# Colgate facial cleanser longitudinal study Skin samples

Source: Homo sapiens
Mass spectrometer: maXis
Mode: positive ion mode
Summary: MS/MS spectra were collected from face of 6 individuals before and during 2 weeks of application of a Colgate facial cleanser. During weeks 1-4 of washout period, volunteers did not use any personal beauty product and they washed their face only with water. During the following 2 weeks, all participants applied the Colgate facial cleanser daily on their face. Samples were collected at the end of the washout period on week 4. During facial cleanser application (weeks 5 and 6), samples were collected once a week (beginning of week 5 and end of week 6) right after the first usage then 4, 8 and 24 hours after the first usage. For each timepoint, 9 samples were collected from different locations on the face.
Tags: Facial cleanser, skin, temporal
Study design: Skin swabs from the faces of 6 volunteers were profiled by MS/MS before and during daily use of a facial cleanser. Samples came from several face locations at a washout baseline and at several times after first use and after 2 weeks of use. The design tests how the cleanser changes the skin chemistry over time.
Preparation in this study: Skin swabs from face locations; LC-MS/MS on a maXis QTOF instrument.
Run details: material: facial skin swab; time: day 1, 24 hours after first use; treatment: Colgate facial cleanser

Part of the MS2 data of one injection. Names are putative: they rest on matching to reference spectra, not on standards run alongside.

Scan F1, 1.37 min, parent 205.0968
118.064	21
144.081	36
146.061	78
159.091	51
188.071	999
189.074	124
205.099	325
Ion formula C11H13N2O2+; adduct and structure open. Class: Indoles and derivatives.
Fragment ions: 146.061 C9H8NO+ | 159.091 C10H11N2+ | 188.071 C11H10NO2+ | 205.099 C11H13N2O2+ precursor

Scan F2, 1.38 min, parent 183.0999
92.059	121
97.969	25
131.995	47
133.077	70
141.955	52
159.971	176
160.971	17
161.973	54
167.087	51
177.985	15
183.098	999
Unassigned.

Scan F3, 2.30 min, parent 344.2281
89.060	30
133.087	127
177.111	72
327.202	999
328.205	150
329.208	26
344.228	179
Best structure, with high confidence: heptaethylene glycol, OCCOCCOCCOCCOCCOCCOCCO (C14H30O8, [M+NH4]+). Class: Organooxygen compounds.
Candidates for C14H30O8 [M+NH4]+, with the chance of each: 97% heptaethylene glycol, OCCOCCOCCOCCOCCOCCOCCO | 3% none of these
Fragment ions: 133.087 C6H13O3+ (piece *CCOCCOCCO) | 177.111 C8H17O4+ (piece *CCOCCOCCOCCO) | 327.202 C14H31O8+ | 344.228 C14H34NO8+ precursor

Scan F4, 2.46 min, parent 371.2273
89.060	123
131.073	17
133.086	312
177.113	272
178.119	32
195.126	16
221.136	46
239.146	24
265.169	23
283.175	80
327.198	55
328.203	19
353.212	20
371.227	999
Ion formula C16H35O9+; adduct and structure open. Class: Organooxygen compounds.
Fragment ions: 89.060 C4H9O2+ | 133.086 C6H13O3+ | 177.113 C8H17O4+ | 283.175 C12H27O7+ | 327.198 C14H31O8+ | 371.227 C16H35O9+ precursor

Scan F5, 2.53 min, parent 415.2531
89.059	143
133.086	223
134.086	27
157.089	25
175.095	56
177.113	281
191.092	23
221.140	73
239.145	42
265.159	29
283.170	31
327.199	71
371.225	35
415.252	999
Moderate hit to Nonaethylene glycol, C(COCCOCCOCCOCCOCCOCCOCCO)OCCO; C18H38O10 as [M+H]+. The formula is firmer than the structure. Belongs to Organooxygen compounds.
Fragment ions: 89.059 C4H9O2+ | 133.086 C6H13O3+ | 175.095 C8H15O4+ | 177.113 C8H17O4+ | 221.140 C10H21O5+ | 327.199 C14H31O8+ | 371.225 C16H35O9+ | 415.252 C18H39O10+ precursor

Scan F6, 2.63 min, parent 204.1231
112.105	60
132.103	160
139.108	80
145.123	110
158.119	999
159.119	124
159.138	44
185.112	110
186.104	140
Ion formula C9H18NO4+; adduct and structure open. Class: Carboxylic acids and derivatives.
Fragment ions: 145.123 C8H17O2+ | 158.119 C8H16NO2+

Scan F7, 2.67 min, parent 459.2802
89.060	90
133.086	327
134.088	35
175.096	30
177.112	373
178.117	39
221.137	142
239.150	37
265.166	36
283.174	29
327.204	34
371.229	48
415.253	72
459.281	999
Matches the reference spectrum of decaethylene glycol. Formula C20H42O11, ion [M+H]+, structure OCCOCCOCCOCCOCCOCCOCCOCCOCCOCCO. Belongs to Organic oxygen compounds / Organooxygen compounds.
Fragment ions: 89.060 C4H9O2+ (piece *CCOCCO) | 133.086 C6H13O3+ (piece *CCOCCOCCO) | 175.096 C8H15O4+ | 177.112 C8H17O4+ (piece *CCOCCOCCOCCO) | 221.137 C10H21O5+ (piece *CCOCCOCCOCCOCCO) | 239.150 C10H23O6+ (piece *OCCOCCOCCOCCOCCO) | 265.166 C12H25O6+ (piece *CCOCCOCCOCCOCCOCCO) | 283.174 C12H27O7+ (piece *OCCOCCOCCOCCOCCOCCO) | 371.229 C16H35O9+ (piece *OCCOCCOCCOCCOCCOCCOCCOCCO) | 415.253 C18H39O10+ | 459.281 C20H43O11+ precursor

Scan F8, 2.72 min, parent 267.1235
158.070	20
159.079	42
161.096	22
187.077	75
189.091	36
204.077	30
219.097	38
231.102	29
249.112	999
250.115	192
Ion formula C14H19O5+; adduct and structure open.
Fragment ions: 159.079 C11H11O+ | 249.112 C14H17O4+

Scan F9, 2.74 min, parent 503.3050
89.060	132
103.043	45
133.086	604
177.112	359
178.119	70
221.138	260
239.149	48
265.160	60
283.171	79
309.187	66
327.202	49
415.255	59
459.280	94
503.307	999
Ion formula C22H47O12+; adduct and structure open. Class: Organooxygen compounds.
Fragment ions: 89.060 C4H9O2+ | 133.086 C6H13O3+ | 177.112 C8H17O4+ | 221.138 C10H21O5+ | 239.149 C10H23O6+ | 265.160 C19H21O+ | 327.202 C14H31O8+ | 415.255 C18H39O10+ | 459.280 C20H43O11+

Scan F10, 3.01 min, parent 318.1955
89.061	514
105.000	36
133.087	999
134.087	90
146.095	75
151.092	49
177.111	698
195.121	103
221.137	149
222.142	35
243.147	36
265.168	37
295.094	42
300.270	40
Not annotated.

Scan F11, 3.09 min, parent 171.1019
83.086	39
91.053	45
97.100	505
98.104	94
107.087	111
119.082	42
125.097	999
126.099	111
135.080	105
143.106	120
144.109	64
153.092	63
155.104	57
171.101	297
Ion formula C9H15O3+; adduct and structure open.
Fragment ions: 91.053 C7H7+ | 97.100 C7H13+ | 125.097 C8H13O+ | 135.080 C9H11O+ | 143.106 C8H15O2+ | 153.092 C9H13O2+ | 171.101 C9H15O3+ precursor

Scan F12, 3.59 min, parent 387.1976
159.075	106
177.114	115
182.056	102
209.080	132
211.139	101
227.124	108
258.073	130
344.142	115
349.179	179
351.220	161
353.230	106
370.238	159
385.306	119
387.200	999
Unknown.

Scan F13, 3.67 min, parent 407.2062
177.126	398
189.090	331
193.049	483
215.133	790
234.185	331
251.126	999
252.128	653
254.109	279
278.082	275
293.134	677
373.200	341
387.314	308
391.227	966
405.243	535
Unknown.

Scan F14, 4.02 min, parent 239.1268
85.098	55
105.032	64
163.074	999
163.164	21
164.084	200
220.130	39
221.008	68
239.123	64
Ion C13H19O4+, likely [M+H]+ of C13H18O4; structure open. Class: Benzene and substituted derivatives.
Candidates for C13H18O4 [M+H]+, with the chance of each: 30% 1-(2-hydroxypropoxy)propan-2-yl benzoate, CC(O)COCC(C)OC(=O)c1ccccc1 | 12% 3-(3-hydroxypropoxy)propyl benzoate, O=C(OCCCOCCCO)c1ccccc1 | 6% 2-(2-hydroxypropoxy)propyl benzoate, CC(O)COC(C)COC(=O)c1ccccc1 | 6% 1-(1-hydroxypropan-2-yloxy)propan-2-yl benzoate, CC(CO)OCC(C)OC(=O)c1ccccc1 | 3% 2-(1-hydroxypropan-2-yloxy)propyl benzoate, CC(CO)OC(C)COC(=O)c1ccccc1 | 43% none of these
Fragment ions: 163.074 C10H11O2+

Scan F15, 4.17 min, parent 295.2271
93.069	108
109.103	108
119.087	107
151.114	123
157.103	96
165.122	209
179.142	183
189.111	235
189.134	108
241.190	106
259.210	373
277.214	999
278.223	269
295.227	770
Ion formula C18H31O3+; adduct and structure open.
Candidates for C18H30O3 [M+H]+, with the chance of each: 15% 8-(5-hexylfuran-2-yl)octanoic acid, CCCCCCc1ccc(CCCCCCCC(=O)O)o1 | 5% OPC-8, CCC=CCC1C(=O)CCC1CCCCCCCC(=O)O | 5% 5-pentyl-2-furannonanoic acid, CCCCCc1ccc(CCCCCCCCC(=O)O)o1 | 75% none of these
Fragment ions: 93.069 C7H9+ | 179.142 C12H19O+ | 277.214 C18H29O2+ | 295.227 C18H31O3+ precursor

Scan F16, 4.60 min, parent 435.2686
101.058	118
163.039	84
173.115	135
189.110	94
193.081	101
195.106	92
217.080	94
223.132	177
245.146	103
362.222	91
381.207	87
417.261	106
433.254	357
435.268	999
Not annotated.

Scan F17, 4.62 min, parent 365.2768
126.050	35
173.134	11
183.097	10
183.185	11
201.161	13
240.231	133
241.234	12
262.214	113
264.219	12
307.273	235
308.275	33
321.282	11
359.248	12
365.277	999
[M+Na]+ of C19H38N2O3: Lauramidopropyl betaine, CCCCCCCCCCCC(=O)NCCC[N+](C)(C)CC(=O)[O-], or an isomer much like it. Class: Carboxylic acids and derivatives.
Candidates for C19H38N2O3 [M+Na]+, with the chance of each: 91% Lauramidopropyl betaine, CCCCCCCCCCCC(=O)NCCC[N+](C)(C)CC(=O)[O-] | 9% none of these
Fragment ions: 183.185 C11H23N2+ | 240.231 C15H30NO+ | 365.277 C19H38N2NaO3+ precursor

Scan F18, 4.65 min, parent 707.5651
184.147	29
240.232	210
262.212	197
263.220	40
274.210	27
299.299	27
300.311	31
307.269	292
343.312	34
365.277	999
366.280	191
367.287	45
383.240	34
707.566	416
Ion formula C38H76N4NaO6+; adduct and structure open. Class: Carboxylic acids and derivatives.
Fragment ions: 240.232 C15H30NO+ | 367.287 C23H35N4+ | 707.566 C38H76N4NaO6+ precursor

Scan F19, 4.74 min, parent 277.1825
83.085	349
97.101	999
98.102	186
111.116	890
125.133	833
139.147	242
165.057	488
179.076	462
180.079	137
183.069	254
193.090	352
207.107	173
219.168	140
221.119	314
Ion formula C14H29O3S+; adduct and structure open.
Fragment ions: 83.085 C6H11+ | 97.101 C7H13+ | 111.116 C8H15+ | 125.133 C9H17+ | 139.147 C10H19+ | 165.057 C6H13O3S+ | 193.090 C8H17O3S+ | 221.119 C10H21O3S+

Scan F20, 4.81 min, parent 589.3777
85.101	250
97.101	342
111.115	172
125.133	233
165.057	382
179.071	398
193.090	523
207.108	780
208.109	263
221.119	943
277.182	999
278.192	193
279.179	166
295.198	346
Ion formula C28H61O8S2+; adduct and structure open.
Fragment ions: 85.101 C6H13+ | 97.101 C7H13+ | 125.133 C9H17+ | 165.057 C6H13O3S+ | 179.071 C10H11O3+ | 193.090 C8H17O3S+ | 221.119 C10H21O3S+ | 277.182 C14H29O3S+

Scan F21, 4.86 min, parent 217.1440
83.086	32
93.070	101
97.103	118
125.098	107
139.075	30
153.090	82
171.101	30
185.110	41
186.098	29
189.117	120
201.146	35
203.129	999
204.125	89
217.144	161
Ion C11H21O4+, likely [M+H]+ of C11H20O4; structure open.
Candidates for C11H20O4 [M+H]+, with the chance of each: 29% Dimethyl azelate, COC(=O)CCCCCCCC(=O)OC | 6% 10-Methoxy-10-oxodecanoic acid, COC(=O)CCCCCCCCC(=O)O | 5% Undecanedioic acid, O=C(O)CCCCCCCCCC(=O)O | 60% none of these
Fragment ions: 93.070 C7H9+ | 153.090 C9H13O2+ | 203.129 C10H19O4+ | 217.144 C11H21O4+ precursor

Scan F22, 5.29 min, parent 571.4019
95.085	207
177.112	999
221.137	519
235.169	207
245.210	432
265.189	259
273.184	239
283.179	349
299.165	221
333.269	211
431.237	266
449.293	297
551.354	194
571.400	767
No confident match or formula.

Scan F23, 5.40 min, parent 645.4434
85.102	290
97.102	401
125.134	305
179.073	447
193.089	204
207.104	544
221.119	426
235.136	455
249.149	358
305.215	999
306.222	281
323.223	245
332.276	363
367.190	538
Ion formula C32H69O8S2+; adduct and structure open.
Fragment ions: 85.102 C6H13+ | 97.102 C7H13+ | 179.073 C7H15O3S+ | 193.089 C8H17O3S+ | 207.104 C9H19O3S+ | 235.136 C11H23O3S+ | 249.149 C15H21O3+ | 305.215 C16H33O3S+

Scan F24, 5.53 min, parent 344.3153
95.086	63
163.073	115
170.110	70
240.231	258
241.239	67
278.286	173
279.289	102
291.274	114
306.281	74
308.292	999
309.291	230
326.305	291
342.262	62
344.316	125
Ion C20H42NO3+, likely [M+H]+ of C20H41NO3; structure open.
Fragment ions: 95.086 C7H11+ | 240.231 C15H30NO+ | 278.286 C19H36N+ | 308.292 C20H38NO+ | 326.305 C20H40NO2+ | 344.316 C20H42NO3+ precursor

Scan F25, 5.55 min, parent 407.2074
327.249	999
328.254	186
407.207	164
Ion C17H36NaO7S+, likely [M+Na]+ of C17H36O7S; structure open. Class: Organic sulfuric acids and derivatives.
Candidates for C17H36O7S [M+Na]+, with the chance of each: 46% 2-[2-(2-undecoxyethoxy)ethoxy]ethyl hydrogen sulfate, CCCCCCCCCCCOCCOCCOCCOS(=O)(=O)O | 54% none of these
Fragment ions: 327.249 C17H36NaO4+ | 407.207 C17H36NaO7S+ precursor

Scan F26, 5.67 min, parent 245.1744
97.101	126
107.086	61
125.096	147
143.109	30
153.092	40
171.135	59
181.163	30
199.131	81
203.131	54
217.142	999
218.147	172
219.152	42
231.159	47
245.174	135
Tentative: Diethyl azelate (C13H24O4, [M+H]+), CCOC(=O)CCCCCCCC(=O)OCC, or a close isomer. Compound class: Lipids and lipid-like molecules > Fatty Acyls.
Fragment ions: 97.101 C7H13+ | 107.086 C8H11+ | 125.096 C8H13O+ | 199.131 C11H19O3+ | 217.142 C11H21O4+ | 245.174 C13H25O4+ precursor

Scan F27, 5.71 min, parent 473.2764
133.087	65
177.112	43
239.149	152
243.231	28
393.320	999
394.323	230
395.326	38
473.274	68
Ion C21H45O9S+, likely [M+H]+ of C21H44O9S; structure open. Class: Organic sulfuric acids and derivatives.
Candidates for C21H44O9S [M+H]+, with the chance of each: 20% CCCCCCCCCCCOCCOCCOCCOCCOCCOS(=O)(=O)O (in silico) | 80% none of these
Fragment ions: 133.087 C6H13O3+ | 177.112 C8H17O4+ | 239.149 C10H23O6+ | 393.320 C21H45O6+ | 473.274 C21H45O9S+ precursor

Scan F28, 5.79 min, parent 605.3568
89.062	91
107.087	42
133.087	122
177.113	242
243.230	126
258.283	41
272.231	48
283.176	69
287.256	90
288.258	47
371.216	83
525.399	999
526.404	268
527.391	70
Ion C27H57O12S+, likely [M+H]+ of C27H56O12S; structure open. Class: Organic sulfuric acids and derivatives.
Candidates for C27H56O12S [M+H]+, with the chance of each: 22% CCCCCCCCCCCOCCOCCOCCOCCOCCOCCOCCOCCOS(=O)(=O)O (in silico) | 78% none of these
Fragment ions: 133.087 C6H13O3+ | 177.113 C8H17O4+ | 243.230 C15H31O2+ | 283.176 C12H27O7+ | 287.256 C17H35O3+ | 525.399 C27H57O9+

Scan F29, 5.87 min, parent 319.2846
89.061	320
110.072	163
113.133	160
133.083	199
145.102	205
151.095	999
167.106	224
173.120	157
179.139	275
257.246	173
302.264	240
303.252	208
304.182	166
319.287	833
Ion C18H39O4+, likely [M+H]+ of C18H38O4; structure open.
Candidates for C18H38O4 [M+H]+, with the chance of each: 30% Triethylene Glycol Monododecyl Ether, CCCCCCCCCCCCOCCOCCOCCO | 70% none of these
Fragment ions: 113.133 C8H17+ | 151.095 C6H15O4+ | 257.246 C16H33O2+ | 303.252 C17H35O4+ | 319.287 C18H39O4+ precursor

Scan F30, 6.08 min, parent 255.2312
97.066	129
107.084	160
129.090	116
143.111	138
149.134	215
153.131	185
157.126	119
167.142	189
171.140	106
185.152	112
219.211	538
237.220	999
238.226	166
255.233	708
Ion formula C16H31O2+; adduct and structure open. Class: Lactones.
Candidates for C16H30O2 [M+H]+, with the chance of each: 10% 5-hexadecanolide, CCCCCCCCCCCC1CCCC(=O)O1 | 4% 5-Dodecyldihydro-2(3H)-furanone, CCCCCCCCCCCCC1CCC(=O)O1 | 86% none of these
Fragment ions: 129.090 C7H13O2+ | 167.142 C11H19O+ | 185.152 C11H21O2+ | 219.211 C16H27+ | 237.220 C16H29O+ | 255.233 C16H31O2+ precursor

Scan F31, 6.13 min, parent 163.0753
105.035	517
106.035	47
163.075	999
Ion formula C10H11O2+; adduct and structure open. Possibly formed in the source.
Fragment ions: 105.035 C7H5O+ | 163.075 C10H11O2+ precursor

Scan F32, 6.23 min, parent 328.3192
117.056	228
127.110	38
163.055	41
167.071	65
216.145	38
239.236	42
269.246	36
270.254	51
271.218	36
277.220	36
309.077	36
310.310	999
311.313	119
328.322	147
Ion formula C20H42NO2+; adduct and structure open.
Candidates for C20H41NO2 [M+H]+, with the chance of each: 10% N,N-Dimethylsphingosine, CCCCCCCCCCCCCC=CC(O)C(CO)N(C)C | 4% 6-(tetradecylamino)hexanoic acid, CCCCCCCCCCCCCCNCCCCCC(=O)O | 86% none of these
Fragment ions: 239.236 C16H31O+ | 310.310 C20H40NO+ | 328.322 C20H42NO2+ precursor

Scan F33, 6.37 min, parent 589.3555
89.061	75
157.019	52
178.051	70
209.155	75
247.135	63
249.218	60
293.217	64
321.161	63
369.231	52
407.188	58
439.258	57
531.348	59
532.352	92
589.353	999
No confident match or formula.
